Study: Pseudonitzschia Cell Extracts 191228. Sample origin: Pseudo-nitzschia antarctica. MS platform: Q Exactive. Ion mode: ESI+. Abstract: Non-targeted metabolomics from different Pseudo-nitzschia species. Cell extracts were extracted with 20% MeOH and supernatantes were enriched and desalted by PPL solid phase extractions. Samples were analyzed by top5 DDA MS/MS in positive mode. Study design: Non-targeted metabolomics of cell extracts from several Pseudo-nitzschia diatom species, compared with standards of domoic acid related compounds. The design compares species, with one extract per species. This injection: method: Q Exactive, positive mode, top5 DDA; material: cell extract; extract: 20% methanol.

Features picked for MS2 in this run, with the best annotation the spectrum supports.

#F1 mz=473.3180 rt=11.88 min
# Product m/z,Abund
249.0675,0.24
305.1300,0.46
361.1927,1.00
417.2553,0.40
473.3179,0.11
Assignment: Ion C29H46O3P+, likely [M+H]+ of C29H45O3P; structure open. Class: Benzene and substituted derivatives. Confidence 0.93.
Chance of each structure for C29H45O3P [M+H]+: CC(C)(C)c1ccc(OP(C)(=O)Oc2ccc(C(C)(C)C)cc2C(C)(C)C)c(C(C)(C)C)c1: 0.25 | bis(2,4-ditert-butylphenyl) methyl phosphite, COP(Oc1ccc(C(C)(C)C)cc1C(C)(C)C)Oc1ccc(C(C)(C)C)cc1C(C)(C)C: 0.14 | Cc1cc(C(C)(C)C)c(OP(O)Oc2ccc(C(C)(C)C)cc2C(C)(C)C)c(C(C)(C)C)c1: 0.11 | not listed: 0.50
Peak formulas, by exact mass: 473.3179 precursor | 417.2553 C25H38O3P+ (C4H8 lost) | 361.1927 C21H30O3P+ | 305.1300 C17H22O3P+ | 249.0675 C13H14O3P+

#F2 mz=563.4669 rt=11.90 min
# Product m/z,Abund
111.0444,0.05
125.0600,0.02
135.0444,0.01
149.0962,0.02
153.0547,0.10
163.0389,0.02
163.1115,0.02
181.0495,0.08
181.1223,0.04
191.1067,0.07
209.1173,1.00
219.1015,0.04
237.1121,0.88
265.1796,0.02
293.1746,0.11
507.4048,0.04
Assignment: Ion C35H63O5+, likely [M+H]+ of C35H62O5; structure open. Confidence 0.97.
Peak formulas, by exact mass: 507.4048 C31H55O5+ (C4H8 lost) | 237.1121 C13H17O4+ | 219.1015 C13H15O3+ | 209.1173 C12H17O3+ | 191.1067 C12H15O2+ | 181.0495 C9H9O4+ | 153.0547 C8H9O3+ | 111.0444 C6H7O2+

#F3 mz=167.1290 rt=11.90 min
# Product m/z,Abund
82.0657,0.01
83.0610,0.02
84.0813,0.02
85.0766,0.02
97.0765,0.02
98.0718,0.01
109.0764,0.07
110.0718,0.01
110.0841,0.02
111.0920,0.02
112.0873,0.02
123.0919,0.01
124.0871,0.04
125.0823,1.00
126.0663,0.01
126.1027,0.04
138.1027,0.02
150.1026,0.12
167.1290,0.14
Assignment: Ion C8H15N4+, likely [M+H]+ of C8H14N4; structure open. Confidence 0.89.
Peak formulas, by exact mass: 167.1290 precursor | 150.1026 C8H12N3+ (NH3 lost) | 126.1027 C6H12N3+ (C2H3N lost) | 125.0823 C5H9N4+ (C3H6 lost) | 109.0764 C6H9N2+ (C2H6N2 lost)

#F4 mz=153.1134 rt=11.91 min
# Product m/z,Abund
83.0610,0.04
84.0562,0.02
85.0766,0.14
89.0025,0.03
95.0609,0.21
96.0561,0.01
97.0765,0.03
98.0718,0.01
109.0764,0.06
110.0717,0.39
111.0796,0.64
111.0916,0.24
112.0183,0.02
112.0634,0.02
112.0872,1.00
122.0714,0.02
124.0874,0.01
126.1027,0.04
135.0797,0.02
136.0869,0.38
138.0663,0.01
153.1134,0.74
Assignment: Composition C7H13N4+; not identified further. Confidence 1.00.
Peak formulas, by exact mass: 153.1134 precursor | 136.0869 C7H10N3+ (NH3 lost) | 126.1027 C6H12N3+ (HCN lost) | 112.0872 C5H10N3+ (C2H3N lost) | 111.0916 C6H11N2+ (CH2N2 lost) | 110.0717 C5H8N3+ (C2H5N lost) | 109.0764 C6H9N2+ (CH4N2 lost) | 95.0609 C5H7N2+ (C2H6N2 lost) | 85.0766 C4H9N2+ (C3H4N2 lost)

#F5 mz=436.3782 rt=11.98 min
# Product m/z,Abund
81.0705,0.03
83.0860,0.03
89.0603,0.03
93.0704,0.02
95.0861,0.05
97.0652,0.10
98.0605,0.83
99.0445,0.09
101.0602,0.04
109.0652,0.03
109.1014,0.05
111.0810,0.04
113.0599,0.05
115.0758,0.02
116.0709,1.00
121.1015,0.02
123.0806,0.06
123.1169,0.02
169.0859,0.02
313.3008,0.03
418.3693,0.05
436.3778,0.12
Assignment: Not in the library, but it fragments like FA 22:1 amide of gamma-aminobutyric acid offset by +12.0000 = +C. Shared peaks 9, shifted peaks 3. That gives C27H49NO3 ([M+H]+). Treat the relationship as a lead only.
Peak formulas, by exact mass: 436.3778 precursor | 123.1169 C9H15+ | 121.1015 C9H13+ | 116.0709 C5H10NO2+ | 109.1014 C8H13+ | 99.0445 C5H7O2+ | 98.0605 C5H8NO+ | 95.0861 C7H11+ | 93.0704 C7H9+ | 83.0860 C6H11+ | 81.0705 C6H9+

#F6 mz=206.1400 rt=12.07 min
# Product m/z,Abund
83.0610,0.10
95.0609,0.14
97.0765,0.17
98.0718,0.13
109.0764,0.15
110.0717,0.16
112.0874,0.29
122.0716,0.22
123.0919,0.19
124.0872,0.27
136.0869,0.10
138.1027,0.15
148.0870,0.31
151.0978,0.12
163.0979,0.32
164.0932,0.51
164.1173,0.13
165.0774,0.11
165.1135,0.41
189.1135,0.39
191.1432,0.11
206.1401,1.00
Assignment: Composition C10H16N5+; not identified further. Confidence 0.97.
Peak formulas, by exact mass: 206.1401 precursor | 189.1135 C10H13N4+ (NH3 lost) | 165.1135 C8H13N4+ (C2H3N lost) | 164.0932 C7H10N5+ (C3H6 lost) | 163.0979 C8H11N4+ (C2H5N lost) | 151.0978 C7H11N4+ (C3H5N lost) | 148.0870 C8H10N3+ (C2H6N2 lost) | 138.1027 C7H12N3+ (C3H4N2 lost) | 136.0869 C7H10N3+ (C3H6N2 lost) | 124.0872 C6H10N3+ (C4H6N2 lost) | 123.0919 C7H11N2+ (C3H5N3 lost) | 122.0716 C6H8N3+ (C4H8N2 lost) | 112.0874 C5H10N3+ (C5H6N2 lost) | 110.0717 C5H8N3+ (C5H8N2 lost) | 109.0764 C6H9N2+ (C4H7N3 lost) | 98.0718 C4H8N3+ | 97.0765 C5H9N2+ | 95.0609 C5H7N2+ | 83.0610 C4H7N2+

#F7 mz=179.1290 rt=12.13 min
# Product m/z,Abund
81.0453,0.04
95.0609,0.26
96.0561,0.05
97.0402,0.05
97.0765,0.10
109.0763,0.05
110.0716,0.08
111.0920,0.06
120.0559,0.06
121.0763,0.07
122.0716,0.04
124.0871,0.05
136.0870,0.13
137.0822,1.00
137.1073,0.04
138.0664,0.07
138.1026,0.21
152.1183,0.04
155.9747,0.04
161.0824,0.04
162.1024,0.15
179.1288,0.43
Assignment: Composition C9H15N4+; not identified further. Confidence 0.99.
Peak formulas, by exact mass: 179.1288 precursor | 162.1024 C9H12N3+ (NH3 lost) | 152.1183 C8H14N3+ (HCN lost) | 138.1026 C7H12N3+ (C2H3N lost) | 137.0822 C6H9N4+ (C3H6 lost) | 136.0870 C7H10N3+ (C2H5N lost) | 124.0871 C6H10N3+ (C3H5N lost) | 122.0716 C6H8N3+ (C3H7N lost) | 121.0763 C7H9N2+ (C2H6N2 lost) | 120.0559 C6H6N3+ (C3H9N lost) | 111.0920 C6H11N2+ (C3H4N2 lost) | 110.0716 C5H8N3+ (C4H7N lost) | 109.0763 C6H9N2+ (C3H6N2 lost) | 97.0765 C5H9N2+ (C4H6N2 lost) | 96.0561 C4H6N3+ (C5H9N lost) | 95.0609 C5H7N2+ (C4H8N2 lost)

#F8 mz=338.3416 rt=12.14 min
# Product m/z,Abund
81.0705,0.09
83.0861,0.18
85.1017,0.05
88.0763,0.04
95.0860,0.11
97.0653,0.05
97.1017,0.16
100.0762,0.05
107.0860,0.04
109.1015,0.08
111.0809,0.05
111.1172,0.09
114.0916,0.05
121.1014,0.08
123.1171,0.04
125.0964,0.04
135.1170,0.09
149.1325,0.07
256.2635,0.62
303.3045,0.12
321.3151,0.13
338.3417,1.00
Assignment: Ion C22H44NO+, likely [M+H]+ of C22H43NO; structure open. Confidence 1.00.
Peak formulas, by exact mass: 338.3417 precursor | 321.3151 C22H41O+ (NH3 lost) | 303.3045 C22H39+ (H2O + NH3 lost) | 256.2635 C16H34NO+ (C6H10 lost) | 149.1325 C11H17+ | 135.1170 C10H15+ | 125.0964 C8H13O+ | 123.1171 C9H15+ | 121.1014 C9H13+ | 114.0916 C6H12NO+ | 111.1172 C8H15+ | 111.0809 C7H11O+ | 109.1015 C8H13+ | 107.0860 C8H11+ | 100.0762 C5H10NO+ | 97.1017 C7H13+ | 97.0653 C6H9O+ | 95.0860 C7H11+ | 88.0763 C4H10NO+ | 85.1017 C6H13+ | 83.0861 C6H11+ | 81.0705 C6H9+

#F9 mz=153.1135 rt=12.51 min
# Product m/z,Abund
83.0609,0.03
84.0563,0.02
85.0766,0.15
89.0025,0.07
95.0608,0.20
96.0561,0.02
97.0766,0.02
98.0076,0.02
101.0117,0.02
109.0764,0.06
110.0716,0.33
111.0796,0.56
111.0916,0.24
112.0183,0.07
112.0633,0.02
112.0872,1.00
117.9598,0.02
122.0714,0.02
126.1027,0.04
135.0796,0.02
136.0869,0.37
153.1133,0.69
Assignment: Composition C7H13N4+; not identified further. Confidence 1.00.
Peak formulas, by exact mass: 153.1133 precursor | 136.0869 C7H10N3+ (NH3 lost) | 126.1027 C6H12N3+ (HCN lost) | 112.0872 C5H10N3+ (C2H3N lost) | 111.0916 C6H11N2+ (CH2N2 lost) | 110.0716 C5H8N3+ (C2H5N lost) | 109.0764 C6H9N2+ (CH4N2 lost) | 95.0608 C5H7N2+ (C2H6N2 lost) | 85.0766 C4H9N2+ (C3H4N2 lost)

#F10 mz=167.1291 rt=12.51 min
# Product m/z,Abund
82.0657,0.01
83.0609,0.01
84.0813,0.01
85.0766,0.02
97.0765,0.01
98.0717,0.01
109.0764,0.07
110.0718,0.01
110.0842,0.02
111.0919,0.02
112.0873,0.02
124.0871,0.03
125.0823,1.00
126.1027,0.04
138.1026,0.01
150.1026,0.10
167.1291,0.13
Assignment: Ion C8H15N4+, likely [M+H]+ of C8H14N4; structure open. Confidence 0.89.
Peak formulas, by exact mass: 167.1291 precursor | 150.1026 C8H12N3+ (NH3 lost) | 125.0823 C5H9N4+ (C3H6 lost) | 109.0764 C6H9N2+ (C2H6N2 lost)

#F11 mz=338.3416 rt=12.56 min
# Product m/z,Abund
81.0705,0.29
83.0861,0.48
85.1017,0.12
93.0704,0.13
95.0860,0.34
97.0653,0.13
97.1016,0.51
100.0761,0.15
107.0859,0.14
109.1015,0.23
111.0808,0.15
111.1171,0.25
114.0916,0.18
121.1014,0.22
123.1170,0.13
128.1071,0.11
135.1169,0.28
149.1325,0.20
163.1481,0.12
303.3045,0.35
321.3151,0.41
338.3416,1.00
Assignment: Composition C22H44NO+; not identified further. Class: Fatty Acyls. Possibly formed in the source. Confidence 1.00.
Peak formulas, by exact mass: 338.3416 precursor | 321.3151 C22H41O+ (NH3 lost) | 303.3045 C22H39+ (H2O + NH3 lost) | 163.1481 C12H19+ | 149.1325 C11H17+ | 135.1169 C10H15+ | 128.1071 C7H14NO+ | 123.1170 C9H15+ | 121.1014 C9H13+ | 114.0916 C6H12NO+ | 111.1171 C8H15+ | 111.0808 C7H11O+ | 109.1015 C8H13+ | 107.0859 C8H11+ | 100.0761 C5H10NO+ | 97.1016 C7H13+ | 97.0653 C6H9O+ | 95.0860 C7H11+ | 93.0704 C7H9+ | 85.1017 C6H13+ | 83.0861 C6H11+ | 81.0705 C6H9+

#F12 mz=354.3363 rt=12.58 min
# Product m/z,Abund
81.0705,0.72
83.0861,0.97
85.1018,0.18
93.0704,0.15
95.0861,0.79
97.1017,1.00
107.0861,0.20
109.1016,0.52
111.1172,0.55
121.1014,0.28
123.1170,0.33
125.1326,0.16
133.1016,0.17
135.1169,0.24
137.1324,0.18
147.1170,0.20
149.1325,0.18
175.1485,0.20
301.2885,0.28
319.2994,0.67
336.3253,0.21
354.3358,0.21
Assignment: Level 3: related to the [M+H]+ ion of a known compound, NCCCCCCCCCCCCCCCC(=O)C1CCCCC1, with +O (+15.9949 Da). (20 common, 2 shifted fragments) So [M+H]+ of C22H43NO2. The scaffold is a hypothesis.
Peak formulas, by exact mass: 354.3358 precursor | 319.2994 C22H39O+ (H2O + NH3 lost) | 149.1325 C11H17+ | 135.1169 C10H15+ | 125.1326 C9H17+ | 123.1170 C9H15+ | 121.1014 C9H13+ | 111.1172 C8H15+ | 109.1016 C8H13+ | 107.0861 C8H11+ | 97.1017 C7H13+ | 95.0861 C7H11+ | 93.0704 C7H9+ | 85.1018 C6H13+ | 83.0861 C6H11+ | 81.0705 C6H9+
